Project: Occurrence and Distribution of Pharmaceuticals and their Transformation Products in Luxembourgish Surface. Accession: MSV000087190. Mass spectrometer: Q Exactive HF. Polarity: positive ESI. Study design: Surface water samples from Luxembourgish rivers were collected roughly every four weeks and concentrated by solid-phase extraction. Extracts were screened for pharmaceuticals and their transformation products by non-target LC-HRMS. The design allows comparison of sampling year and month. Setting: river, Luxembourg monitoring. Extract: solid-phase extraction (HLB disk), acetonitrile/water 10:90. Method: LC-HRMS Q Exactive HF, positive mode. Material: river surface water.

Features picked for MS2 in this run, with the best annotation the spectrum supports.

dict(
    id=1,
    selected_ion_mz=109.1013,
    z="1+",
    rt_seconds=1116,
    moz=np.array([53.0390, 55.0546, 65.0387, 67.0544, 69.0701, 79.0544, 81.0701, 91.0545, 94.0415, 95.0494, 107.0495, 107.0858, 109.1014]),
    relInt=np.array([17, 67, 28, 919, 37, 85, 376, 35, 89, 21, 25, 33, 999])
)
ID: Composition C8H13+; not identified further.
Peak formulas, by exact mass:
  55.0546 = C4H7+
  67.0544 = C5H7+
  69.0701 = C5H9+
  79.0544 = C6H7+
  81.0701 = C6H9+
  109.1014 = C8H13+ precursor

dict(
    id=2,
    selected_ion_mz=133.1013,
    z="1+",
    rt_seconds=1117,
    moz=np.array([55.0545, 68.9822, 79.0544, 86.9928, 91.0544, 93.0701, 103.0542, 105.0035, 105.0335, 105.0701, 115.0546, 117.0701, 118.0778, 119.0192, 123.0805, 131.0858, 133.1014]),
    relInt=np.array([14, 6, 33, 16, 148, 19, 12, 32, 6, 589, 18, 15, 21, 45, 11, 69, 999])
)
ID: Composition C10H13+; not identified further.
Peak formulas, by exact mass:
  79.0544 = C6H7+
  91.0544 = C7H7+
  105.0701 = C8H9+
  133.1014 = C10H13+ precursor

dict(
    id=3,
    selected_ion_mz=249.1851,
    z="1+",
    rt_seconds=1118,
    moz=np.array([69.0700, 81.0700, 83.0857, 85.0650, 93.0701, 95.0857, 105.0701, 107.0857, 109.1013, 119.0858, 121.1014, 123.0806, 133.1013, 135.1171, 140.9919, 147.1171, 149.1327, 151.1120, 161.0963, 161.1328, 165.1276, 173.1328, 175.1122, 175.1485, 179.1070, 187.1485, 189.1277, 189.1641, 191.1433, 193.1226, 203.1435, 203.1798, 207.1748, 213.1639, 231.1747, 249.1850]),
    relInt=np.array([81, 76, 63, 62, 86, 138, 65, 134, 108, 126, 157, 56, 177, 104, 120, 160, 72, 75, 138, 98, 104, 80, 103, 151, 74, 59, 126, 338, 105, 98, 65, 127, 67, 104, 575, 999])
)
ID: Composition C16H25O2+; not identified further.
Peak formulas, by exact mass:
  69.0700 = C5H9+
  81.0700 = C6H9+
  83.0857 = C6H11+
  85.0650 = C5H9O+
  93.0701 = C7H9+
  95.0857 = C7H11+
  105.0701 = C8H9+
  107.0857 = C8H11+
  109.1013 = C8H13+
  119.0858 = C9H11+
  121.1014 = C9H13+
  123.0806 = C8H11O+
  133.1013 = C10H13+
  135.1171 = C10H15+
  147.1171 = C11H15+
  149.1327 = C11H17+
  151.1120 = C10H15O+
  161.0963 = C11H13O+
  161.1328 = C12H17+
  165.1276 = C11H17O+
  173.1328 = C13H17+
  175.1122 = C12H15O+
  175.1485 = C13H19+
  179.1070 = C11H15O2+
  187.1485 = C14H19+
  189.1277 = C13H17O+
  189.1641 = C14H21+
  191.1433 = C13H19O+
  193.1226 = C12H17O2+
  203.1435 = C14H19O+
  203.1798 = C15H23+
  207.1748 = C14H23O+
  213.1639 = C16H21+
  231.1747 = C16H23O+
  249.1850 = C16H25O2+ precursor

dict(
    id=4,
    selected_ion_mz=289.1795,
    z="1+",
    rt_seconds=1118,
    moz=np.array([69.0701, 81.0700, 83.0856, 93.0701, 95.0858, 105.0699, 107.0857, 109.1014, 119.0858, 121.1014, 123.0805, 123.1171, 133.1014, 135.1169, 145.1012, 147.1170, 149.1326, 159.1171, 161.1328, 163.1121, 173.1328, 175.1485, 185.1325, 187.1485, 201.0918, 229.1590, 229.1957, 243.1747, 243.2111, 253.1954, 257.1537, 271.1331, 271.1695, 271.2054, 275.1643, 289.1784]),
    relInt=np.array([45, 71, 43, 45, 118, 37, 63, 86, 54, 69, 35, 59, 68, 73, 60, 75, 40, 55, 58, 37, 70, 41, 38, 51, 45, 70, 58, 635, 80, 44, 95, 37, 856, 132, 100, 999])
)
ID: Unassigned.

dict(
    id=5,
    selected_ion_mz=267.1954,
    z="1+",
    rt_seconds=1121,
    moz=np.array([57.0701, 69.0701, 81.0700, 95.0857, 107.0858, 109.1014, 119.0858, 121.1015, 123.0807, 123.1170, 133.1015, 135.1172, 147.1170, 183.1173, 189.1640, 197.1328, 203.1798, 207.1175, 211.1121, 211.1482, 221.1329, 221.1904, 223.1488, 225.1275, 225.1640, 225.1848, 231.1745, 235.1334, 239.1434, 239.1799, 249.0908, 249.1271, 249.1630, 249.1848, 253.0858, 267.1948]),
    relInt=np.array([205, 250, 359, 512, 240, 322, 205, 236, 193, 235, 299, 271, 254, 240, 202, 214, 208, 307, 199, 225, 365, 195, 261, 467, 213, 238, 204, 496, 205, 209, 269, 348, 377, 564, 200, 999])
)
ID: Composition C16H27O3+; not identified further.
Peak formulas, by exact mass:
  57.0701 = C4H9+
  69.0701 = C5H9+
  81.0700 = C6H9+
  95.0857 = C7H11+
  107.0858 = C8H11+
  109.1014 = C8H13+
  119.0858 = C9H11+
  121.1015 = C9H13+
  123.0807 = C8H11O+
  123.1170 = C9H15+
  133.1015 = C10H13+
  135.1172 = C10H15+
  147.1170 = C11H15+
  183.1173 = C14H15+
  189.1640 = C14H21+
  197.1328 = C15H17+
  203.1798 = C15H23+
  221.1904 = C15H25O+
  225.1848 = C14H25O2+
  231.1745 = C16H23O+
  249.1848 = C16H25O2+
  267.1948 = C16H27O3+ precursor
Ranked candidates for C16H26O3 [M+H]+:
  0.19 Juvenile hormone II acid, CCC1(C)OC1CCC(C)=CCCC(C)=CC(=O)O
  0.09 CC1(C)CCCC2(C)C1CCC1(C)OC(=O)C(O)C12
  0.06 CCC(=CCCC(C)=CC(=O)O)CCC1OC1(C)C
  0.66 none of these

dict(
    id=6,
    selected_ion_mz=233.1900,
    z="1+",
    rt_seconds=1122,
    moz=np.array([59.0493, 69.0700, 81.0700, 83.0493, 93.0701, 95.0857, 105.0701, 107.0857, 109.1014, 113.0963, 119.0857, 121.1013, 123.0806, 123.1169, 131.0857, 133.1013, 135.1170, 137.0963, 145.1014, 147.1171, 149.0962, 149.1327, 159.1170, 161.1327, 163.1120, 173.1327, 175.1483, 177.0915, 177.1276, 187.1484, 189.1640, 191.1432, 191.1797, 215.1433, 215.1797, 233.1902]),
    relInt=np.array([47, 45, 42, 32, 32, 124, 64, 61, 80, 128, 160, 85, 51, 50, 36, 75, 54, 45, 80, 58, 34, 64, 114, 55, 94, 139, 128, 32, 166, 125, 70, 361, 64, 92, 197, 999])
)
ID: Composition C16H25O+; not identified further.
Peak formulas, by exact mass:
  59.0493 = C3H7O+
  69.0700 = C5H9+
  81.0700 = C6H9+
  83.0493 = C5H7O+
  93.0701 = C7H9+
  95.0857 = C7H11+
  105.0701 = C8H9+
  107.0857 = C8H11+
  109.1014 = C8H13+
  113.0963 = C7H13O+
  119.0857 = C9H11+
  121.1013 = C9H13+
  123.0806 = C8H11O+
  123.1169 = C9H15+
  131.0857 = C10H11+
  133.1013 = C10H13+
  135.1170 = C10H15+
  137.0963 = C9H13O+
  145.1014 = C11H13+
  147.1171 = C11H15+
  149.0962 = C10H13O+
  149.1327 = C11H17+
  159.1170 = C12H15+
  161.1327 = C12H17+
  163.1120 = C11H15O+
  173.1327 = C13H17+
  175.1483 = C13H19+
  177.1276 = C12H17O+
  187.1484 = C14H19+
  189.1640 = C14H21+
  191.1432 = C13H19O+
  191.1797 = C14H23+
  215.1797 = C16H23+
  233.1902 = C16H25O+ precursor

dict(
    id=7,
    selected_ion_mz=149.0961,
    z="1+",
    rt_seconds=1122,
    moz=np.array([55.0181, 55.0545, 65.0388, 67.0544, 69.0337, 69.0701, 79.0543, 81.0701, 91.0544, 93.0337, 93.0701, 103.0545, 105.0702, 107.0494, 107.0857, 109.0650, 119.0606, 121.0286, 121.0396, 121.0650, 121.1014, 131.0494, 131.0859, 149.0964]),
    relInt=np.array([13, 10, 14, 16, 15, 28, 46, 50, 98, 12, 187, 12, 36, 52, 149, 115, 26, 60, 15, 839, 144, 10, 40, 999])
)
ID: Composition C10H13O+; not identified further.
Peak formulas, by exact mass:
  79.0543 = C6H7+
  81.0701 = C6H9+
  91.0544 = C7H7+
  93.0701 = C7H9+
  105.0702 = C8H9+
  107.0494 = C7H7O+
  107.0857 = C8H11+
  109.0650 = C7H9O+
  121.0650 = C8H9O+
  121.1014 = C9H13+
  131.0859 = C10H11+
  149.0964 = C10H13O+ precursor

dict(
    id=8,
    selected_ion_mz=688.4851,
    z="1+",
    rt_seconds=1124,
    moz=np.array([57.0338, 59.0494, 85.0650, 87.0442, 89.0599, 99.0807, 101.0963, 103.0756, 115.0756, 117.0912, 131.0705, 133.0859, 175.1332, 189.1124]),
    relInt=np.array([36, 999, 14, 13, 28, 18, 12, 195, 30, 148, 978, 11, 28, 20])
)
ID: C33H70NO13+; most likely C33H66O13 as [M+NH4]+. No structure assigned.
Peak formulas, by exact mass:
  59.0494 = C3H7O+
  103.0756 = C5H11O2+
  117.0912 = C6H13O2+
  131.0705 = C6H11O3+
Ranked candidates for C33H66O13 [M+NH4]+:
  0.10 CC(O)COC(C)COC(C)COC(C)COC(C)COC(C)COC(C)COC(C)COC(C)COC(C)COC(C)C(=O)O (in silico)
  0.08 CC(O)COC(C)COC(C)COC(C)COC(C)COC(C)COC(C)COC(C)COC(C)COC(C)COCCC(=O)O
  0.82 none of these

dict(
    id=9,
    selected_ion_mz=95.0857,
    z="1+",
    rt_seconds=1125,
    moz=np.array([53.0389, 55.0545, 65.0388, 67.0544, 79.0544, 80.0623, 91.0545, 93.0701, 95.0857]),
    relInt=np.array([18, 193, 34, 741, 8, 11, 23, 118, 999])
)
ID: Composition C7H11+; not identified further.
Peak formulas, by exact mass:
  55.0545 = C4H7+
  65.0388 = C5H5+
  67.0544 = C5H7+
  95.0857 = C7H11+ precursor

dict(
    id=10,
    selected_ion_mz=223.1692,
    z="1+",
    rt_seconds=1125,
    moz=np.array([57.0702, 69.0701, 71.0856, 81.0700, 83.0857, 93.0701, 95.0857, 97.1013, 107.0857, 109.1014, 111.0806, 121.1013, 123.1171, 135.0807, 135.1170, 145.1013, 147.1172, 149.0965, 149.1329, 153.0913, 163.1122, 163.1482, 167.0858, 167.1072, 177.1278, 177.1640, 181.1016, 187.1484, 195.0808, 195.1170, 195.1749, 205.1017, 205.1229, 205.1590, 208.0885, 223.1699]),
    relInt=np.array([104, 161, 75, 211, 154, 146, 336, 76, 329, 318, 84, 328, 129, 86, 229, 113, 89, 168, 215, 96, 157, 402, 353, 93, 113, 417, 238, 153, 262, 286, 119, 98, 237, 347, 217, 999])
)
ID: Composition C14H23O2+; not identified further.
Peak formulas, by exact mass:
  57.0702 = C4H9+
  69.0701 = C5H9+
  71.0856 = C5H11+
  81.0700 = C6H9+
  83.0857 = C6H11+
  93.0701 = C7H9+
  95.0857 = C7H11+
  97.1013 = C7H13+
  107.0857 = C8H11+
  109.1014 = C8H13+
  111.0806 = C7H11O+
  121.1013 = C9H13+
  123.1171 = C9H15+
  135.0807 = C9H11O+
  135.1170 = C10H15+
  145.1013 = C11H13+
  147.1172 = C11H15+
  149.0965 = C10H13O+
  149.1329 = C11H17+
  153.0913 = C9H13O2+
  163.1122 = C11H15O+
  163.1482 = C12H19+
  167.1072 = C10H15O2+
  177.1278 = C12H17O+
  177.1640 = C13H21+
  187.1484 = C14H19+
  195.1749 = C13H23O+
  205.1590 = C14H21O+
  223.1699 = C14H23O2+ precursor

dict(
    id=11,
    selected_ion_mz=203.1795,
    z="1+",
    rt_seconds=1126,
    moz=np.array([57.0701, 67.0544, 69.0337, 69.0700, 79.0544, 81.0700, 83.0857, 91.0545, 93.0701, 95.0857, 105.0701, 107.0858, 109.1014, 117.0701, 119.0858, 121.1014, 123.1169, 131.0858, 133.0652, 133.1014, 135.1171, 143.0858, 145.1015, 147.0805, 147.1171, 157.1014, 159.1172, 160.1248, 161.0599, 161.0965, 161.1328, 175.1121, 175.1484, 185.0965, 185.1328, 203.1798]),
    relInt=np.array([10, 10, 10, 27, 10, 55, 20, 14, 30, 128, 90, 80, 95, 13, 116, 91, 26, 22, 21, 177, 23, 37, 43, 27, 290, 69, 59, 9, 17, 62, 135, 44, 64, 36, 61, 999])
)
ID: Composition C15H23+; not identified further.
Peak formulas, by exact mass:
  69.0700 = C5H9+
  81.0700 = C6H9+
  83.0857 = C6H11+
  91.0545 = C7H7+
  93.0701 = C7H9+
  95.0857 = C7H11+
  105.0701 = C8H9+
  107.0858 = C8H11+
  109.1014 = C8H13+
  117.0701 = C9H9+
  119.0858 = C9H11+
  121.1014 = C9H13+
  123.1169 = C9H15+
  131.0858 = C10H11+
  133.1014 = C10H13+
  135.1171 = C10H15+
  145.1015 = C11H13+
  147.1171 = C11H15+
  159.1172 = C12H15+
  161.1328 = C12H17+
  175.1484 = C13H19+
  203.1798 = C15H23+ precursor

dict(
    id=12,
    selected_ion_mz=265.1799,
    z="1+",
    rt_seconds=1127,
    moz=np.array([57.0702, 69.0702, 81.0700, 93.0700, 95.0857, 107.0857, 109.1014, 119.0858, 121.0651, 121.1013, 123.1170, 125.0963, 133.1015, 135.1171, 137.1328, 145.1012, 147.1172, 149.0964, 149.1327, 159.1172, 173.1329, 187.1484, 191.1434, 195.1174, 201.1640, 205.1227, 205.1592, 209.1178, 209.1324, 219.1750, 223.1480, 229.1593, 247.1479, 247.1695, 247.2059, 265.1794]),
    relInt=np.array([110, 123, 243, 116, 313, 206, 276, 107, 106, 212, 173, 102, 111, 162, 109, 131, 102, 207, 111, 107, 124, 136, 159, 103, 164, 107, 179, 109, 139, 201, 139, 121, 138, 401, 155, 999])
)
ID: Composition C16H25O3+; not identified further.
Peak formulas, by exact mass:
  57.0702 = C4H9+
  69.0702 = C5H9+
  81.0700 = C6H9+
  93.0700 = C7H9+
  95.0857 = C7H11+
  107.0857 = C8H11+
  109.1014 = C8H13+
  119.0858 = C9H11+
  121.0651 = C8H9O+
  121.1013 = C9H13+
  123.1170 = C9H15+
  125.0963 = C8H13O+
  133.1015 = C10H13+
  135.1171 = C10H15+
  137.1328 = C10H17+
  145.1012 = C11H13+
  147.1172 = C11H15+
  149.0964 = C10H13O+
  149.1327 = C11H17+
  159.1172 = C12H15+
  173.1329 = C13H17+
  187.1484 = C14H19+
  191.1434 = C13H19O+
  195.1174 = C15H15+
  201.1640 = C15H21+
  205.1227 = C13H17O2+
  205.1592 = C14H21O+
  209.1178 = C12H17O3+
  219.1750 = C15H23O+
  229.1593 = C16H21O+
  247.1695 = C16H23O2+
  265.1794 = C16H25O3+ precursor
